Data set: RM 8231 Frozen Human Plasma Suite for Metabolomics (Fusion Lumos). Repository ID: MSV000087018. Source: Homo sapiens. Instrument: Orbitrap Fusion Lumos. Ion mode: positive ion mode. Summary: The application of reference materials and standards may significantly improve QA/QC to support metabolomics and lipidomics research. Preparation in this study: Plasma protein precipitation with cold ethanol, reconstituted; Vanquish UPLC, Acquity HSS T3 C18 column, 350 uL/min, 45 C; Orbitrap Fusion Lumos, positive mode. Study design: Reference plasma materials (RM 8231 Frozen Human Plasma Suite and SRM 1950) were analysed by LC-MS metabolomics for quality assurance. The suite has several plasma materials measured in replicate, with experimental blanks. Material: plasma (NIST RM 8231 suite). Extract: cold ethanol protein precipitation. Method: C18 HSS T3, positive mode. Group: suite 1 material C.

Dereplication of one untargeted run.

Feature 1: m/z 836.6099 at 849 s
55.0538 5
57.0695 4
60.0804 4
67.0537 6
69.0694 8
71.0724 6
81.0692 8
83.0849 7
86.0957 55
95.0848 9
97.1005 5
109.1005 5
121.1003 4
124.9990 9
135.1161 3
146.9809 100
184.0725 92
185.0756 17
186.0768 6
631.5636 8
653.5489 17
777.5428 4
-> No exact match. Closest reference: PC 34:1 ([M+Na]+ 782.5670), shifted by +54.0470 (+C4H6). So [M+Na]+ of C46H88NO8P. The formula is firmer than the structure.
Peak assignments: 146.9809: C2H5NaO4P+; 135.1161: C10H15+; 121.1003: C9H13+; 109.1005: C8H13+; 97.1005: C7H13+; 95.0848: C7H11+; 86.0957: C5H12N+; 83.0849: C6H11+; 81.0692: C6H9+

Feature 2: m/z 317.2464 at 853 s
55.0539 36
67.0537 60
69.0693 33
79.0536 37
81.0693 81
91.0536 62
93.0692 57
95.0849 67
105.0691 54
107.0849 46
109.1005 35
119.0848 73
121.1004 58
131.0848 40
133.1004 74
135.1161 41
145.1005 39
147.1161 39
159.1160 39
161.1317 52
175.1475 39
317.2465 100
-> Composition C21H33O2+; not identified further.
Peak assignments: 317.2465: C21H33O2+ precursor; 175.1475: C13H19+ loss of C8H14O2; 161.1317: C12H17+ loss of C9H16O2; 159.1160: C12H15+ loss of C9H18O2; 147.1161: C11H15+ loss of C10H18O2; 145.1005: C11H13+ loss of C10H20O2; 135.1161: C10H15+ loss of C11H18O2; 133.1004: C10H13+ loss of C11H20O2; 131.0848: C10H11+ loss of C11H22O2; 121.1004: C9H13+ loss of C12H20O2; 119.0848: C9H11+ loss of C12H22O2; 109.1005: C8H13+; 107.0849: C8H11+; 105.0691: C8H9+; 95.0849: C7H11+; 93.0692: C7H9+; 91.0536: C7H7+; 81.0693: C6H9+; 79.0536: C6H7+; 69.0693: C5H9+; 67.0537: C5H7+; 55.0539: C4H7+

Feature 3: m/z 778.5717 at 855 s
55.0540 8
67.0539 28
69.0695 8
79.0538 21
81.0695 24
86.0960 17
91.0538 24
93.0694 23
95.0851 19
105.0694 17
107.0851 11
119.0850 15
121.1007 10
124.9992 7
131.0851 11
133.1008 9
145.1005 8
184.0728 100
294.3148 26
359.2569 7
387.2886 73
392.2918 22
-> Likely formula C45H80NO7P ([M+H]+, ion C45H81NO7P+).
Peak assignments: 392.2918: C27H38NO+; 387.2886: C28H37N+•; 184.0728: C5H15NO4P+; 145.1005: C11H13+; 133.1008: C10H13+; 131.0851: C10H11+; 124.9992: C2H6O4P+; 121.1007: C9H13+; 119.0850: C9H11+; 107.0851: C8H11+; 105.0694: C8H9+; 95.0851: C7H11+; 93.0694: C7H9+; 91.0538: C7H7+; 86.0960: C5H12N+; 81.0695: C6H9+; 79.0538: C6H7+; 69.0695: C5H9+; 67.0539: C5H7+; 55.0540: C4H7+

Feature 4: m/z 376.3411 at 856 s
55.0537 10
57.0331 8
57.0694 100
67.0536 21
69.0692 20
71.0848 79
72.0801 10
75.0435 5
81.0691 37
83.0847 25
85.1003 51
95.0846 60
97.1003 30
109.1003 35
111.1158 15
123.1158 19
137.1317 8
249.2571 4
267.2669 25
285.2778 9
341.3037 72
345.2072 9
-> Composition C21H46NO4+; not identified further. Likely class: Glycerolipids.
Peak assignments: 341.3037: C21H41O3+ loss of H2O + NH3; 285.2778: C18H37O2+ loss of C3H9NO2; 267.2669: C18H35O+ loss of C3H11NO3; 137.1317: C10H17+; 123.1158: C9H15+; 111.1158: C8H15+; 109.1003: C8H13+; 97.1003: C7H13+; 95.0846: C7H11+; 85.1003: C6H13+; 83.0847: C6H11+; 81.0691: C6H9+; 75.0435: C3H7O2+; 71.0848: C5H11+; 69.0692: C5H9+; 67.0536: C5H7+; 57.0694: C4H9+; 57.0331: C3H5O+; 55.0537: C4H7+

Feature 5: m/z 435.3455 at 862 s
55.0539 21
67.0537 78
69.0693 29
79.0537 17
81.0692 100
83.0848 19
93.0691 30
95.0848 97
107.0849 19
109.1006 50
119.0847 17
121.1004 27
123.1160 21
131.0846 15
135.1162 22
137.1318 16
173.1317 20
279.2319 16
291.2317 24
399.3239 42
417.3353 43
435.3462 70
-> Composition C27H47O4+; not identified further.
Peak assignments: 435.3462: C27H47O4+ precursor; 399.3239: C27H43O2+ loss of 2 H2O; 173.1317: C13H17+; 137.1318: C10H17+; 135.1162: C10H15+; 131.0846: C10H11+; 123.1160: C9H15+; 121.1004: C9H13+; 119.0847: C9H11+; 109.1006: C8H13+; 107.0849: C8H11+; 95.0848: C7H11+; 93.0691: C7H9+; 83.0848: C6H11+; 81.0692: C6H9+; 79.0537: C6H7+; 69.0693: C5H9+; 67.0537: C5H7+; 55.0539: C4H7+

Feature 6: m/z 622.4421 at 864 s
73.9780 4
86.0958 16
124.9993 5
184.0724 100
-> Composition C32H65NO8P+; not identified further. Likely class: Glycerophospholipids.
Peak assignments: 184.0724: C5H15NO4P+; 124.9993: C2H6O4P+; 86.0958: C5H12N+

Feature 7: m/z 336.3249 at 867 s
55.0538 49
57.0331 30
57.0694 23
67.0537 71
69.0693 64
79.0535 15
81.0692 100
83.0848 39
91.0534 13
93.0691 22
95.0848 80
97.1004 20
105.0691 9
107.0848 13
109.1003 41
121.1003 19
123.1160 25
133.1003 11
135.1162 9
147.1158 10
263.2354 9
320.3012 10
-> Composition C22H42NO+; not identified further.
Peak assignments: 263.2354: C18H31O+ loss of C4H11N; 147.1158: C11H15+ loss of C11H27NO; 135.1162: C10H15+; 133.1003: C10H13+; 123.1160: C9H15+; 121.1003: C9H13+; 109.1003: C8H13+; 107.0848: C8H11+; 105.0691: C8H9+; 97.1004: C7H13+; 95.0848: C7H11+; 93.0691: C7H9+; 91.0534: C7H7+; 83.0848: C6H11+; 81.0692: C6H9+; 79.0535: C6H7+; 69.0693: C5H9+; 67.0537: C5H7+; 57.0694: C4H9+; 57.0331: C3H5O+; 55.0538: C4H7+

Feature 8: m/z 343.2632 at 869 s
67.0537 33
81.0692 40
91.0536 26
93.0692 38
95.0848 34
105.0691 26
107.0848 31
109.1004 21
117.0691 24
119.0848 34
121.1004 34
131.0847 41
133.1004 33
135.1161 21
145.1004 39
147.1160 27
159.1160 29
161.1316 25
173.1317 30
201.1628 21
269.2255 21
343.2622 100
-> Composition C23H35O2+; not identified further. Likely class: Fatty Acyls.
Peak assignments: 343.2622: C23H35O2+ precursor; 269.2255: C20H29+ loss of C3H6O2; 201.1628: C15H21+ loss of C8H14O2; 173.1317: C13H17+ loss of C10H18O2; 161.1316: C12H17+ loss of C11H18O2; 159.1160: C12H15+ loss of C11H20O2; 147.1160: C11H15+ loss of C12H20O2; 145.1004: C11H13+ loss of C12H22O2; 135.1161: C10H15+; 133.1004: C10H13+; 131.0847: C10H11+; 121.1004: C9H13+; 119.0848: C9H11+; 117.0691: C9H9+; 109.1004: C8H13+; 107.0848: C8H11+; 105.0691: C8H9+; 95.0848: C7H11+; 93.0692: C7H9+; 91.0536: C7H7+; 81.0692: C6H9+; 67.0537: C5H7+

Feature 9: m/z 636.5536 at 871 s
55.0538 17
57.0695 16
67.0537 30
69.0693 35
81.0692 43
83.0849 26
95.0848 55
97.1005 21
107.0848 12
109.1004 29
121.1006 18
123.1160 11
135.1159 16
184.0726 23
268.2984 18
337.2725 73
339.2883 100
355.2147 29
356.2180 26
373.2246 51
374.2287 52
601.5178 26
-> Head-group and chain ions give diacylglycerol: DG 18:1_18:2, C39H70O5, [M+NH4]+.
Peak assignments: 337.2725: C21H37O3+; 268.2984: C18H38N+; 135.1159: C10H15+; 123.1160: C9H15+; 121.1006: C9H13+; 109.1004: C8H13+; 107.0848: C8H11+; 97.1005: C7H13+; 95.0848: C7H11+; 83.0849: C6H11+; 81.0692: C6H9+; 69.0693: C5H9+; 67.0537: C5H7+; 57.0695: C4H9+; 55.0538: C4H7+

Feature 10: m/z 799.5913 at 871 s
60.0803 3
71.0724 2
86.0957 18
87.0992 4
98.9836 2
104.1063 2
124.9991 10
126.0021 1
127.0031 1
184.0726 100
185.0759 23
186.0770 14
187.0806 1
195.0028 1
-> Unassigned.

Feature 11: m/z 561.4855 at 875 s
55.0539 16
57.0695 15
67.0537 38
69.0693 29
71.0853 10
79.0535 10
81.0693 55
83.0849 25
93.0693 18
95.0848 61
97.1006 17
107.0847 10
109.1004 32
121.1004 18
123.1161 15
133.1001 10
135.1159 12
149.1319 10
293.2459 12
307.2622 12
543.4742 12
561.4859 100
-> Composition C36H65O4+; not identified further.
Peak assignments: 561.4859: C36H65O4+ precursor; 543.4742: C36H63O3+ loss of H2O; 293.2459: C19H33O2+; 149.1319: C11H17+; 135.1159: C10H15+; 133.1001: C10H13+; 123.1161: C9H15+; 121.1004: C9H13+; 109.1004: C8H13+; 107.0847: C8H11+; 97.1006: C7H13+; 95.0848: C7H11+; 93.0693: C7H9+; 83.0849: C6H11+; 81.0693: C6H9+; 79.0535: C6H7+; 71.0853: C5H11+; 69.0693: C5H9+; 67.0537: C5H7+; 57.0695: C4H9+; 55.0539: C4H7+

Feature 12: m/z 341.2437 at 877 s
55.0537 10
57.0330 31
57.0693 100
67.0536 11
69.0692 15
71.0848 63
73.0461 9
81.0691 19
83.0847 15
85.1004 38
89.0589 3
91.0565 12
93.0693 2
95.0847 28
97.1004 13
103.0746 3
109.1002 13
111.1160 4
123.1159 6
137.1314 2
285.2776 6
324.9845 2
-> Composition C21H34NaO2+; not identified further. Another ion of the same compound would help confirm this.
Peak assignments: 123.1159: C9H15+; 111.1160: C8H15+; 109.1002: C8H13+; 97.1004: C7H13+; 95.0847: C7H11+; 85.1004: C6H13+; 83.0847: C6H11+; 81.0691: C6H9+; 71.0848: C5H11+; 69.0692: C5H9+; 67.0536: C5H7+; 57.0693: C4H9+; 57.0330: C3H5O+; 55.0537: C4H7+

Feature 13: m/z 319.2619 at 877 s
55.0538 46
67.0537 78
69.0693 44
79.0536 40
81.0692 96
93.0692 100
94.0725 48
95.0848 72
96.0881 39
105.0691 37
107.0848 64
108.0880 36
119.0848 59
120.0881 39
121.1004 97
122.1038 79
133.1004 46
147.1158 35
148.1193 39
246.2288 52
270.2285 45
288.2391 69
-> Composition C21H35O2+; not identified further.
Peak assignments: 147.1158: C11H15+ loss of C10H20O2; 133.1004: C10H13+ loss of C11H22O2; 121.1004: C9H13+ loss of C12H22O2; 119.0848: C9H11+; 107.0848: C8H11+; 105.0691: C8H9+; 95.0848: C7H11+; 93.0692: C7H9+; 81.0692: C6H9+; 79.0536: C6H7+; 69.0693: C5H9+; 67.0537: C5H7+; 55.0538: C4H7+
Chance of each structure for C21H34O2 [M+H]+: 5alpha-pregnan-20beta-ol-3-one, CC(O)C1CCC2C3CCC4CC(=O)CCC4(C)C3CCC12C: 0.07; Methasterone, CC1CC2(C)C(CCC3C2CCC2(C)C3CCC2(C)O)CC1=O: 0.04; something else: 0.89

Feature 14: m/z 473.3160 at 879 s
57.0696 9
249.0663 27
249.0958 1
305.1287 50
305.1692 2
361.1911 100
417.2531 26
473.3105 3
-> Likely formula C29H45O3P ([M+H]+, ion C29H46O3P+).
Peak assignments: 473.3105: C29H46O3P+ precursor; 417.2531: C25H38O3P+ loss of C4H8; 361.1911: C21H30O3P+ loss of C8H16; 305.1287: C17H22O3P+ loss of C12H24; 249.0663: C13H14O3P+; 57.0696: C4H9+
Chance of each structure for C29H45O3P [M+H]+: CC(C)(C)c1ccc(OP(C)(=O)Oc2ccc(C(C)(C)C)cc2C(C)(C)C)c(C(C)(C)C)c1: 0.25; bis(2,4-ditert-butylphenyl) methyl phosphite, COP(Oc1ccc(C(C)(C)C)cc1C(C)(C)C)Oc1ccc(C(C)(C)C)cc1C(C)(C)C: 0.14; Cc1cc(C(C)(C)C)c(OP(O)Oc2ccc(C(C)(C)C)cc2C(C)(C)C)c(C(C)(C)C)c1: 0.11; something else: 0.50

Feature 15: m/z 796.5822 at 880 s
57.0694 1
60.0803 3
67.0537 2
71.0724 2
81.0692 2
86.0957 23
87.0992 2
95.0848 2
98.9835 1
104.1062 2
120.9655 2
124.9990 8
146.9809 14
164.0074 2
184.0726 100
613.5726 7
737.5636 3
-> Likely formula C45H82NO8P ([M+H]+, ion C45H83NO8P+). Likely class: Glycerophospholipids.
Peak assignments: 613.5726: C38H77O5+ loss of C7H6NO3P; 184.0726: C5H15NO4P+; 124.9990: C2H6O4P+; 86.0957: C5H12N+

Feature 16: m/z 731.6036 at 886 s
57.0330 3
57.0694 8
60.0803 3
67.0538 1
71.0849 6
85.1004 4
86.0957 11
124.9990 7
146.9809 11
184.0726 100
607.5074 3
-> Composition C41H84N2O6P+; not identified further.
Peak assignments: 184.0726: C5H15NO4P+; 124.9990: C2H6O4P+; 86.0957: C5H12N+; 85.1004: C6H13+; 71.0849: C5H11+; 57.0694: C4H9+

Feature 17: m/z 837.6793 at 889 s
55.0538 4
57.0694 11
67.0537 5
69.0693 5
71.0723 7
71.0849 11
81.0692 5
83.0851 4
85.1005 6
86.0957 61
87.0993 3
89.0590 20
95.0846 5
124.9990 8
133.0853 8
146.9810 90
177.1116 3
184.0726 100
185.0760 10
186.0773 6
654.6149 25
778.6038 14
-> Composition C47H95N2NaO6P+; not identified further. Another ion of the same compound would help confirm this.
Peak assignments: 778.6038: C44H86NNaO6P+ loss of C3H9N; 654.6149: C44H80NO2+ loss of C3H15NNaO4P; 146.9810: C2H5NaO4P+; 95.0846: C7H11+; 86.0957: C5H12N+; 85.1005: C6H13+; 81.0692: C6H9+; 71.0849: C5H11+; 69.0693: C5H9+; 67.0537: C5H7+; 57.0694: C4H9+

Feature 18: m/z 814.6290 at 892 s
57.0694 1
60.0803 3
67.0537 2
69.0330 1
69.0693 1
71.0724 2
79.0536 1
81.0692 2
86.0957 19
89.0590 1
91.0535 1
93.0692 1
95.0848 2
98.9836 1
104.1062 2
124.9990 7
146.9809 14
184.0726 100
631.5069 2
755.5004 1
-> Likely formula C46H88NO8P ([M+H]+, ion C46H89NO8P+). Likely class: Glycerophospholipids.
Peak assignments: 184.0726: C5H15NO4P+; 124.9990: C2H6O4P+; 86.0957: C5H12N+

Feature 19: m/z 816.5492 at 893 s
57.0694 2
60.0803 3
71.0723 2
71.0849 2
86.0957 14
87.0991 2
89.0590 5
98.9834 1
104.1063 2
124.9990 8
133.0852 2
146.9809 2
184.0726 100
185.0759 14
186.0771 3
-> Level 4: C47H79NO8P+.
Peak assignments: 184.0726: C5H15NO4P+; 124.9990: C2H6O4P+; 86.0957: C5H12N+

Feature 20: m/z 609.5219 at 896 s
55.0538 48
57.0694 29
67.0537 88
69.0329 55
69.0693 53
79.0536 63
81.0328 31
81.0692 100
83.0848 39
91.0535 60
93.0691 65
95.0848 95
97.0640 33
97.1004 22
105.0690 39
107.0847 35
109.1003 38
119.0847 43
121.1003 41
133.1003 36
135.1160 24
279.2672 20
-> C41H69O3+ fits the precursor and fragments; [M+H]+ of C41H68O3. Structure not assigned.
Peak assignments: 279.2672: C19H35O+; 135.1160: C10H15+; 133.1003: C10H13+; 121.1003: C9H13+; 119.0847: C9H11+; 109.1003: C8H13+; 107.0847: C8H11+; 105.0690: C8H9+; 97.1004: C7H13+; 97.0640: C6H9O+; 95.0848: C7H11+; 93.0691: C7H9+; 91.0535: C7H7+; 83.0848: C6H11+; 81.0692: C6H9+; 81.0328: C5H5O+; 79.0536: C6H7+; 69.0693: C5H9+; 69.0329: C4H5O+; 67.0537: C5H7+; 57.0694: C4H9+; 55.0538: C4H7+

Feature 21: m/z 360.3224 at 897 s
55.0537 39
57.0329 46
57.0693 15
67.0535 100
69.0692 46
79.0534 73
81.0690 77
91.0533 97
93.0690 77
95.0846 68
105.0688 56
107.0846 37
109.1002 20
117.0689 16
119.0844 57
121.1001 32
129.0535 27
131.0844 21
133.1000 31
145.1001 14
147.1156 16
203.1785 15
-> Composition C22H43NNaO+; not identified further. Another ion of the same compound would help confirm this.
Peak assignments: 147.1156: C11H15+; 133.1000: C10H13+; 121.1001: C9H13+; 119.0844: C9H11+; 109.1002: C8H13+; 107.0846: C8H11+; 105.0688: C8H9+; 95.0846: C7H11+; 93.0690: C7H9+; 91.0533: C7H7+; 81.0690: C6H9+; 79.0534: C6H7+; 69.0692: C5H9+; 67.0535: C5H7+; 57.0693: C4H9+; 57.0329: C3H5O+; 55.0537: C4H7+

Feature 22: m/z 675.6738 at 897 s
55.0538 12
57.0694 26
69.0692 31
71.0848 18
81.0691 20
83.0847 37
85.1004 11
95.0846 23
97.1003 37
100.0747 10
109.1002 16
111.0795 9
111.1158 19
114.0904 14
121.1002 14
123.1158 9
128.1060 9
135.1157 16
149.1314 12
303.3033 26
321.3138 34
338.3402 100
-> Composition C44H87N2O2+; not identified further.
Peak assignments: 338.3402: C22H44NO+; 321.3138: C22H41O+; 303.3033: C22H39+; 149.1314: C11H17+; 135.1157: C10H15+; 128.1060: C7H14NO+; 123.1158: C9H15+; 121.1002: C9H13+; 114.0904: C6H12NO+; 111.1158: C8H15+; 111.0795: C7H11O+; 109.1002: C8H13+; 100.0747: C5H10NO+; 97.1003: C7H13+; 95.0846: C7H11+; 85.1004: C6H13+; 83.0847: C6H11+; 81.0691: C6H9+; 71.0848: C5H11+; 69.0692: C5H9+; 57.0694: C4H9+; 55.0538: C4H7+

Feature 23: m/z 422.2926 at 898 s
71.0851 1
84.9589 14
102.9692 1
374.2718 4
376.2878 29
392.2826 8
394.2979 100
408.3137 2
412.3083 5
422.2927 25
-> Unassigned.

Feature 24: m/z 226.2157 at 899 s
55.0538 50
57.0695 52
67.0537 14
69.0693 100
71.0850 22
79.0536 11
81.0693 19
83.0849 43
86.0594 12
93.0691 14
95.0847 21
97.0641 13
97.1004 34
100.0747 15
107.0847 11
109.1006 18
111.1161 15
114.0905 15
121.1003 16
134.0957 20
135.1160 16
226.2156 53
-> Composition C14H28NO+; not identified further. Likely class: Fatty Acyls.
Peak assignments: 226.2156: C14H28NO+ precursor; 121.1003: C9H13+ loss of C5H15NO; 114.0905: C6H12NO+ loss of C8H16; 111.1161: C8H15+ loss of C6H13NO; 109.1006: C8H13+ loss of C6H15NO; 107.0847: C8H11+ loss of C6H17NO; 100.0747: C5H10NO+ loss of C9H18; 97.1004: C7H13+ loss of C7H15NO; 97.0641: C6H9O+ loss of C8H19N; 95.0847: C7H11+ loss of C7H17NO; 93.0691: C7H9+ loss of C7H19NO; 86.0594: C4H8NO+ loss of C10H20; 83.0849: C6H11+ loss of C8H17NO; 81.0693: C6H9+ loss of C8H19NO; 79.0536: C6H7+ loss of C8H21NO; 71.0850: C5H11+ loss of C9H17NO; 69.0693: C5H9+ loss of C9H19NO; 67.0537: C5H7+ loss of C9H21NO; 57.0695: C4H9+ loss of C10H19NO; 55.0538: C4H7+ loss of C10H21NO

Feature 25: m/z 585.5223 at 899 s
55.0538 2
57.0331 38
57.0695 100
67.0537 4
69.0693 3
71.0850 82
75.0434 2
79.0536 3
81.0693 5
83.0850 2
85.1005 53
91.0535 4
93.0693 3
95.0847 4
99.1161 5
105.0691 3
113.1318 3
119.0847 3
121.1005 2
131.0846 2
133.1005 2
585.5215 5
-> Composition C39H69O3+; not identified further. Another ion of the same compound would help confirm this.
Peak assignments: 585.5215: C39H69O3+ precursor; 99.1161: C7H15+; 85.1005: C6H13+; 81.0693: C6H9+; 71.0850: C5H11+; 57.0695: C4H9+; 57.0331: C3H5O+
